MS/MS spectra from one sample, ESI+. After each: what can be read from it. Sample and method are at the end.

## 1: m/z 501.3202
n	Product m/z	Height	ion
1	95.0855	537	C7H11+
2	107.0856	502	C8H11+
3	119.0856	893	C9H11+
4	133.1011	508
5	145.1012	678	C11H13+
6	147.1168	452
7	159.1168	487	C12H15+
8	173.1324	601	C13H17+
9	175.1481	482	C13H19+
10	185.1324	611	C14H17+
11	187.1480	1000	C14H19+
12	189.1273	450	C13H17O+
13	203.1430	807	C14H19O+
14	501.3268	454	C30H45O6+ precursor
ID: The ion is C30H45O6+. Eluted at 5.2 min.

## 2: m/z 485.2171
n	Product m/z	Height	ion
1	67.0546	103	C5H7+
2	81.0337	223	C5H5O+
3	83.0493	302	C5H7O+
4	95.0492	1000	C6H7O+
5	133.0649	116	C9H9O+
6	147.0806	96	C10H11O+
7	159.0805	120	C11H11O+
8	243.1016	141	C15H15O3+
9	253.1227	93	C17H17O2+
10	325.1439	152	C20H21O4+
11	343.1534	106	C20H23O5+
12	403.1754	100	C22H27O7+
13	407.1838	108
14	425.1968	128	C25H29O6+
ID: The ion is C27H33O8+. Eluted at 5.2 min.

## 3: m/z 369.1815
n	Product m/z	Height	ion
1	67.0546	44	C5H7+
2	81.0701	53	C6H9+
3	95.0856	39
4	109.1012	42	C8H13+
5	122.0965	80	C8H12N+
6	144.0809	44	C10H10N+
7	150.0914	98	C9H12NO+
8	172.0757	1000	C11H10NO+
9	236.1435	57	C17H18N+
10	277.2163	42
11	281.1650	374	C18H21N2O+
12	309.1598	352	C19H21N2O2+
13	341.1860	126	C20H25N2O3+
14	369.1810	79	C21H25N2O4+ precursor
ID: Ion C21H25N2O4+, likely [M+H]+ of C21H24N2O4; structure open. Eluted at 5.3 min.

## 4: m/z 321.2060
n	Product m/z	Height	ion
1	55.0548	190	C4H7+
2	57.0340	195	C3H5O+
3	57.0704	218	C4H9+
4	81.0701	215	C6H9+
5	83.0857	222	C6H11+
6	85.0649	226	C5H9O+
7	93.0699	186	C7H9+
8	97.1012	279	C7H13+
9	107.0855	208	C8H11+
10	125.0961	310	C8H13O+
11	177.0910	661	C11H13O2+
12	205.1224	373	C13H17O2+
13	289.1799	454	C18H25O3+
14	321.2046	1000	C19H29O4+ precursor
ID: Ion C19H29O4+, likely [M+H]+ of C19H28O4; structure open. Eluted at 5.3 min.

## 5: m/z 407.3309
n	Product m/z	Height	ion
1	95.0856	362	C7H11+
2	105.0699	265	C8H9+
3	107.0855	524	C8H11+
4	109.1012	339	C8H13+
5	119.0855	445	C9H11+
6	121.1012	582
7	133.1011	450
8	135.1167	266
9	173.1325	333	C13H17+
10	199.1481	310	C15H19+
11	213.1638	753	C16H21+
12	214.1716	625	C16H22+•
13	215.1795	1000	C16H23+
14	407.3316	685	C29H43O+ precursor
ID: The ion is C29H43O+. Eluted at 5.3 min.

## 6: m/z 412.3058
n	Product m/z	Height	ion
1	57.0704	157	C4H9+
2	60.0813	240	C3H10N+
3	67.0546	81	C5H7+
4	71.0859	158	C5H11+
5	81.0701	157	C6H9+
6	85.0286	426	C4H5O2+
7	93.0699	55	C7H9+
8	123.1169	70	C9H15+
9	141.1274	248	C9H17O+
10	144.1020	82	C7H14NO2+
11	183.1380	123	C11H19O2+
12	223.2058	800	C15H27O+
13	251.2007	110	C16H27O2+
14	412.3067	1000	C23H42NO5+ precursor
ID: [M+H]+ of CAR 16:2;O, C23H41NO5 (rule-based lipid annotation). Eluted at 5.3 min.

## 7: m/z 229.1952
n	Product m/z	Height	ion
1	57.0340	151
2	67.0546	629	C5H7+
3	81.0701	108	C6H9+
4	91.0543	97	C7H7+
5	95.0856	120	C7H11+
6	109.1012	1000	C8H13+
7	119.0856	129	C9H11+
8	131.0856	117	C10H11+
9	145.1012	155	C11H13+
10	147.1170	90
11	159.1168	126	C12H15+
12	173.1171	224
13	173.1325	147	C13H17+
14	229.1952	768	C17H25+ precursor
ID: The ion is C17H25+. Eluted at 5.3 min.

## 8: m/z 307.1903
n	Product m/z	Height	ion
1	81.0701	117	C6H9+
2	83.0493	147	C5H7O+
3	93.0699	107	C7H9+
4	95.0855	94	C7H11+
5	107.0491	99	C7H7O+
6	111.0441	230	C6H7O2+
7	137.0961	93	C9H13O+
8	177.0910	1000	C11H13O2+
9	205.1223	195
10	243.1744	115	C17H23O+
11	261.1848	114	C17H25O2+
12	271.1691	102	C18H23O2+
13	289.1798	303	C18H25O3+
14	307.1903	114	C18H27O4+ precursor
ID: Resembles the [M+H-2H2O]+ spectrum of FA 18:2;O3 (m/z 293.2111); the precursor differs by +O -H2. Ion formula C18H27O4+. Treat the relationship as a lead only. Eluted at 5.3 min.

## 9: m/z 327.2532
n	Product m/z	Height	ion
1	55.0548	350	C4H7+
2	57.0704	186	C4H9+
3	67.0546	221	C5H7+
4	69.0703	829	C5H9+
5	81.0701	494	C6H9+
6	83.0858	567	C6H11+
7	95.0857	569	C7H11+
8	97.1013	421	C7H13+
9	109.1013	301	C8H13+
10	119.0856	230	C9H11+
11	133.1013	265
12	147.1170	193
13	217.1953	186	C16H25+
14	327.2534	1000	C19H35O4+ precursor
ID: The ion is C19H35O4+. Eluted at 5.3 min.

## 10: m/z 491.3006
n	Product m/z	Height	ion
1	55.0548	39
2	67.0546	49	C5H7+
3	69.0703	77	C5H9+
4	81.0701	92	C6H9+
5	83.0857	63	C6H11+
6	95.0856	90	C7H11+
7	97.1013	50	C7H13+
8	109.1012	56	C8H13+
9	119.0492	33
10	121.1012	44
11	135.1169	42
12	147.0441	1000	C9H7O2+
13	165.0547	199	C9H9O3+
14	327.2531	135	C19H35O4+
ID: The ion is C28H43O7+. Eluted at 5.4 min.

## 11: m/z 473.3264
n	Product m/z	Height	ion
1	81.0701	148	C6H9+
2	95.0856	193	C7H11+
3	107.0856	168	C8H11+
4	119.0856	158	C9H11+
5	121.1012	167
6	133.1012	143
7	147.0442	246	C9H7O2+
8	173.1327	150	C13H17+
9	187.1481	252	C14H19+
10	205.1588	157	C14H21O+
11	419.2946	367	C29H39O2+
12	437.3046	481	C29H41O3+
13	455.3152	533	C29H43O4+
14	473.3264	1000	C29H45O5+ precursor
ID: The ion is C29H45O5+. Eluted at 5.4 min.

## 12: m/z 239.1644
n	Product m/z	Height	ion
1	55.0178	334	C3H3O+
2	55.0542	177	C4H7+
3	57.0698	174	C4H9+
4	67.0546	178	C5H7+
5	79.0545	191	C6H7+
6	95.0492	377	C6H7O+
7	97.1013	168	C7H13+
8	119.0856	203	C9H11+
9	123.0441	579	C7H7O2+
10	125.0962	1000	C8H13O+
11	151.0755	378	C9H11O2+
12	175.1483	160	C13H19+
13	193.1589	443	C13H21O+
14	221.1539	271	C14H21O2+
ID: The ion is C14H23O3+. Eluted at 5.4 min.

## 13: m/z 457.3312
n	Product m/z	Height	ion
1	81.0701	488	C6H9+
2	95.0856	607	C7H11+
3	105.0700	490	C8H9+
4	107.0856	1000	C8H11+
5	119.0856	683	C9H11+
6	121.1012	494
7	133.1012	694
8	145.1012	578	C11H13+
9	147.1169	800
10	159.1169	688	C12H15+
11	173.1326	696	C13H17+
12	185.1326	548	C14H17+
13	187.1482	496	C14H19+
14	457.3323	521	C29H45O4+ precursor
ID: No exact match. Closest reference: 9-acetyl-17-hydroxy-10,14-dimethyl-20-oxahexacyclo[11.9.0.0<2,10>.0<4,9>.0<14, 19>.0<19,21>]docosane, CC(=O)C12CCCCC1CC1C3CC4OC45CC(O)CCC5(C)C3CCC12C ([M+H-H2O]+ 369.2788), shifted by +88.0524 (+C4H8O2). That gives C29H45O4+. The link is tentative. Eluted at 5.4 min.

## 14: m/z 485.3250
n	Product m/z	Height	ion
1	95.0856	323	C7H11+
2	107.0856	397	C8H11+
3	119.0857	453	C9H11+
4	121.1013	314
5	145.1013	315	C11H13+
6	147.1170	323
7	159.1171	327	C12H15+
8	173.1327	433	C13H17+
9	175.1481	585	C13H19+
10	187.1481	466	C14H19+
11	199.1481	335	C15H19+
12	201.1638	696	C15H21+
13	403.2995	293	C29H39O+
14	485.3320	1000	C30H45O5+ precursor
ID: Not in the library, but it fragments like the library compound (C=C(C)C1CCC2(C(=O)O)CCC3(C)C(CCC4C5(C)CCC(=O)C(C)(C)C5C(O)CC43C)C12) offset by +13.9793 = +O -H2. Ion C30H45O5+, neutral C30H44O5. Most simply CH2 oxidized to a carbonyl, position undetermined. The scaffold is a hypothesis. Eluted at 5.4 min.

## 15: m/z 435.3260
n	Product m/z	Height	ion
1	95.0856	295	C7H11+
2	107.0856	282	C8H11+
3	109.1013	321	C8H13+
4	119.0856	347	C9H11+
5	121.1012	204
6	133.1012	243
7	159.1169	249	C12H15+
8	173.1326	253	C13H17+
9	175.1483	221	C13H19+
10	189.1639	236	C14H21+
11	199.1481	210	C15H19+
12	201.1638	431	C15H21+
13	389.3208	265	C29H41+
14	435.3266	1000	C30H43O2+ precursor
ID: The ion is C30H43O2+. Eluted at 5.4 min.

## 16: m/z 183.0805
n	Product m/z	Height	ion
1	81.0702	14
2	95.0493	32
3	95.0856	17
4	99.0442	14
5	105.0336	1000	C7H5O+
6	119.0856	11
7	123.0805	10
8	155.0856	17
9	168.0935	17
10	183.0806	177	C13H11O+ precursor
ID: The ion is C13H11O+. Likely class: Benzene and substituted derivatives. Eluted at 5.4 min.

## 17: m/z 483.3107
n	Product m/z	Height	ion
1	95.0857	156	C7H11+
2	107.0856	179	C8H11+
3	113.0598	381	C6H9O2+
4	119.0857	223	C9H11+
5	121.1013	150
6	133.1012	167
7	139.0754	205	C8H11O2+
8	145.1013	173	C11H13+
9	163.0756	245	C10H11O2+
10	173.1326	161	C13H17+
11	185.1327	176	C14H17+
12	187.1482	207	C14H19+
13	203.1433	191	C14H19O+
14	483.3111	1000	C30H43O5+ precursor
ID: The ion is C30H43O5+. Eluted at 5.5 min.

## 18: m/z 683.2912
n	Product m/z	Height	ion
1	57.0704	412	C4H9+
2	67.0545	23
3	81.0701	36
4	83.0494	181	C5H7O+
5	85.0649	648	C5H9O+
6	86.0966	23
7	93.0700	35
8	111.0441	188	C6H7O2+
9	129.0543	99	C6H9O3+
10	145.0285	97	C9H5O2+
11	177.0548	477	C10H9O3+
12	184.0742	40
13	213.1122	1000	C11H17O4+
14	421.7120	24
ID: Level 4: C33H46O15 | [M+H]+. Eluted at 5.5 min.

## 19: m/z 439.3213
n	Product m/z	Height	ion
1	69.0703	412	C5H9+
2	81.0701	602	C6H9+
3	95.0856	892	C7H11+
4	107.0856	651	C8H11+
5	109.1013	666	C8H13+
6	119.0857	467	C9H11+
7	121.1012	570
8	133.1013	398
9	135.1169	426
10	145.1013	384	C11H13+
11	147.1168	411
12	159.1171	379	C12H15+
13	187.1486	357	C14H19+
14	439.3200	1000	C29H43O3+ precursor
ID: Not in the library, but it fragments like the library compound (CC(=CCCC(C)C1CCC2(C)C3=CCC4C(C)(C)C(=O)CCC4(C)C3CCC12C)C(=O)O) offset by -16.0313 = -CH4. Ion C29H43O3+, neutral C29H42O3. The formula is firmer than the structure. Eluted at 5.5 min.

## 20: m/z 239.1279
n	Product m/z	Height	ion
1	81.0701	162	C6H9+
2	91.0543	61	C7H7+
3	105.0700	60	C8H9+
4	109.0286	67	C6H5O2+
5	109.0650	68	C7H9O+
6	123.0442	139	C7H7O2+
7	133.1012	77
8	137.0600	62	C8H9O2+
9	141.0909	57	C8H13O2+
10	169.1010	64
11	183.1170	84
12	197.1325	85
13	207.1017	60	C12H15O3+
14	239.1277	1000	C13H19O4+ precursor
ID: Ion C13H19O4+, likely [M+H]+ of C13H18O4; structure open. Eluted at 5.5 min.

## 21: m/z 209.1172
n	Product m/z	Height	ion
1	67.0546	79	C5H7+
2	81.0701	210	C6H9+
3	93.0700	108	C7H9+
4	95.0492	1000	C6H7O+
5	95.0855	70	C7H11+
6	107.0856	72	C8H11+
7	109.0649	73	C7H9O+
8	121.1012	91
9	131.0856	103	C10H11+
10	145.1012	73	C11H13+
11	149.0962	335	C10H13O+
12	163.1118	219	C11H15O+
13	191.1066	97	C12H15O2+
14	209.1168	247	C12H17O3+ precursor
ID: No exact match. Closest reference: FA 18:3;O2 ([M+H-H2O]+ 293.2111), shifted by -84.0939 (-C6H12). Ion formula C12H17O3+. The scaffold is a hypothesis. Eluted at 5.5 min.

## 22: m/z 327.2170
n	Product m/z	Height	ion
1	55.0548	419	C4H7+
2	69.0703	491	C5H9+
3	83.0857	1000	C6H11+
4	93.0700	480	C7H9+
5	95.0856	613	C7H11+
6	109.1013	641	C8H13+
7	111.0806	537	C7H11O+
8	137.0962	651	C9H13O+
9	139.0755	465	C8H11O2+
10	157.0861	626	C8H13O3+
11	175.0969	735	C8H15O4+
12	179.1068	578	C11H15O2+
13	291.1957	590	C18H27O3+
14	309.2062	805	C18H29O4+
ID: The ion is C18H31O5+. Eluted at 5.5 min.

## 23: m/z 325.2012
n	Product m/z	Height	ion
1	55.0184	473	C3H3O+
2	55.0548	301	C4H7+
3	67.0546	270	C5H7+
4	79.0545	231	C6H7+
5	81.0701	512	C6H9+
6	83.0857	241	C6H11+
7	93.0700	274	C7H9+
8	95.0492	239	C6H7O+
9	95.0856	326	C7H11+
10	109.0285	1000	C6H5O2+
11	111.0805	572	C7H11O+
12	137.0961	302	C9H13O+
13	193.1224	663	C12H17O2+
14	225.1123	548	C12H17O4+
ID: The ion is C18H29O5+. Eluted at 5.5 min.

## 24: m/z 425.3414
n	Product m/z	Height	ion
1	95.0856	566	C7H11+
2	107.0856	538	C8H11+
3	119.0856	498	C9H11+
4	121.1013	473
5	133.1013	401
6	145.1013	361	C11H13+
7	147.1169	708
8	159.1169	364	C12H15+
9	187.1483	629	C14H19+
10	189.1639	353	C14H21+
11	201.1638	1000	C15H21+
12	203.1796	351	C15H23+
13	205.1589	525	C14H21O+
14	425.3448	461	C29H45O2+ precursor
ID: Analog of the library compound (CC(=CCCC(C)C1CCC2(C)C3=CCC4C(C)(C)C(=O)CCC4(C)C3CCC12C)C(=O)O); mass difference -30.0106, -CH2O. Ion C29H45O2+, neutral C29H44O2. The scaffold is a hypothesis. Eluted at 5.6 min.

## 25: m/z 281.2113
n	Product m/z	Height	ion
1	67.0546	486	C5H7+
2	69.0703	690	C5H9+
3	81.0701	594	C6H9+
4	91.0543	492	C7H7+
5	93.0700	593	C7H9+
6	95.0492	439	C6H7O+
7	105.0700	490	C8H9+
8	119.0856	436	C9H11+
9	133.1012	957
10	147.1169	809
11	151.1118	750	C10H15O+
12	161.1326	530	C12H17+
13	217.1953	1000
14	263.2007	563	C17H27O2+
ID: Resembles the [M+H]+ spectrum of FA 18:3;O (m/z 295.2268); the precursor differs by -CH2. Likely C17H28O3, observed as [M+H]+. Reads as one CH2 fewer (demethylated form or lower homolog). The link is tentative. Eluted at 5.7 min.

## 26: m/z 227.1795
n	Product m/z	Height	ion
1	91.0543	50	C7H7+
2	93.0701	44	C7H9+
3	105.0699	41	C8H9+
4	117.0701	52	C9H9+
5	129.0699	164	C10H9+
6	131.0855	56	C10H11+
7	143.0856	176	C11H11+
8	145.1012	58	C11H13+
9	147.1169	44
10	157.1014	152	C12H13+
11	159.1170	80	C12H15+
12	171.1169	349	C13H15+
13	185.1326	276	C14H17+
14	227.1796	1000	C17H23+ precursor
ID: The ion is C17H23+. Eluted at 5.7 min.

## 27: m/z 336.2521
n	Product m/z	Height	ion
1	67.0547	240	C5H7+
2	81.0701	306	C6H9+
3	93.0699	217	C7H9+
4	95.0856	276	C7H11+
5	100.1121	200	C6H14N+
6	107.0856	151	C8H11+
7	154.1226	137	C9H16NO+
8	177.1276	165	C12H17O+
9	276.2325	220	C18H30NO+
10	277.2163	229	C18H29O2+
11	290.2116	357	C18H28NO2+
12	294.2430	787	C18H32NO2+
13	318.2435	194	C20H32NO2+
14	336.2565	1000	C20H34NO3+ precursor
ID: The ion is C20H34NO3+. Eluted at 5.7 min.

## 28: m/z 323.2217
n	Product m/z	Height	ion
1	55.0548	205	C4H7+
2	69.0703	232	C5H9+
3	81.0701	434	C6H9+
4	83.0858	336	C6H11+
5	93.0700	283	C7H9+
6	95.0856	303	C7H11+
7	107.0856	241	C8H11+
8	133.1012	209
9	179.1069	268	C11H15O2+
10	221.1537	350
11	291.1950	344
12	295.2270	728
13	305.2111	643	C19H29O3+
14	323.2212	1000	C19H31O4+ precursor
ID: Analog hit: FA 18:3;O2 | [M+H-H2O]+ | delta +30.0106 | +CH2O. That gives C19H31O4+. The link is tentative. Eluted at 5.7 min.

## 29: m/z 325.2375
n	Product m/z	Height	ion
1	55.0548	560	C4H7+
2	67.0546	728	C5H7+
3	69.0702	522	C5H9+
4	71.0859	561	C5H11+
5	81.0701	1000	C6H9+
6	83.0857	699	C6H11+
7	93.0700	657	C7H9+
8	95.0856	871	C7H11+
9	99.0805	572	C6H11O+
10	107.0856	711	C8H11+
11	121.1012	668
12	125.0961	545	C8H13O+
13	275.2005	759
14	325.2382	980	C19H33O4+ precursor
ID: Level 3: related to FA 18:3;O, with +CH2O (+30.0106 Da). So [M+H]+ of C19H32O4. Treat the relationship as a lead only. Eluted at 5.7 min.

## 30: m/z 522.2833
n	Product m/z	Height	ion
1	55.0548	53	C4H7+
2	57.0340	50	C3H5O+
3	67.0546	141	C5H7+
4	69.0703	108	C5H9+
5	81.0701	201	C6H9+
6	83.0857	88	C6H11+
7	88.0395	59	C3H6NO2+
8	93.0700	65	C7H9+
9	95.0856	184	C7H11+
10	97.1013	56	C7H13+
11	107.0857	41	C8H11+
12	109.1013	88	C8H13+
13	121.1012	48
14	337.2740	1000	C21H37O3+
ID: The ion is C24H45NO9P+. Eluted at 5.7 min.

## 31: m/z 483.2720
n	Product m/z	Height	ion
1	55.0548	94	C4H7+
2	57.0341	59	C3H5O+
3	57.0704	97	C4H9+
4	69.0703	196	C5H9+
5	71.0859	73	C5H11+
6	81.0701	53	C6H9+
7	83.0858	237	C6H11+
8	95.0856	39
9	97.1013	204	C7H13+
10	111.1169	66	C8H15+
11	121.1012	42
12	135.1168	41
13	155.0106	67	C3H8O5P+
14	311.2584	1000	C19H35O3+
ID: Ion C22H44O9P+, likely [M+H]+ of C22H43O9P; structure open. Eluted at 5.8 min.

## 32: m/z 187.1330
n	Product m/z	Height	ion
1	55.0548	33
2	59.0497	45	C3H7O+
3	67.0546	659	C5H7+
4	81.0701	72	C6H9+
5	83.0857	70	C6H11+
6	85.0650	33
7	91.0543	38
8	95.0856	72	C7H11+
9	109.1013	1000	C8H13+
10	111.0805	36
11	119.0856	70	C9H11+
12	137.0961	47	C9H13O+
13	155.1067	63	C9H15O2+
14	173.1173	171	C9H17O3+
ID: The ion is C10H19O3+. Eluted at 5.8 min.

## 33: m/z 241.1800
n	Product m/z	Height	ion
1	67.0547	191	C5H7+
2	71.0495	1000	C4H7O+
3	79.0545	76	C6H7+
4	81.0702	373	C6H9+
5	93.0700	248	C7H9+
6	95.0857	207	C7H11+
7	107.0856	87	C8H11+
8	117.0700	81	C9H9+
9	131.0856	101	C10H11+
10	133.1013	96
11	135.1169	203
12	149.1326	114	C11H17+
13	159.1170	262	C12H15+
14	177.1276	108	C12H17O+
ID: Ion C14H25O3+, likely [M+H]+ of C14H24O3; structure open. Eluted at 5.8 min.
Ranked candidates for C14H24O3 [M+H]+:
- methyl 12-methoxydodeca-9,11-dienoate, COC=CC=CCCCCCCCC(=O)OC: 21%
- none of these: 79%

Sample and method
Source given for the study: environmental samples
Mass spectrometer: Q Exactive
Preparation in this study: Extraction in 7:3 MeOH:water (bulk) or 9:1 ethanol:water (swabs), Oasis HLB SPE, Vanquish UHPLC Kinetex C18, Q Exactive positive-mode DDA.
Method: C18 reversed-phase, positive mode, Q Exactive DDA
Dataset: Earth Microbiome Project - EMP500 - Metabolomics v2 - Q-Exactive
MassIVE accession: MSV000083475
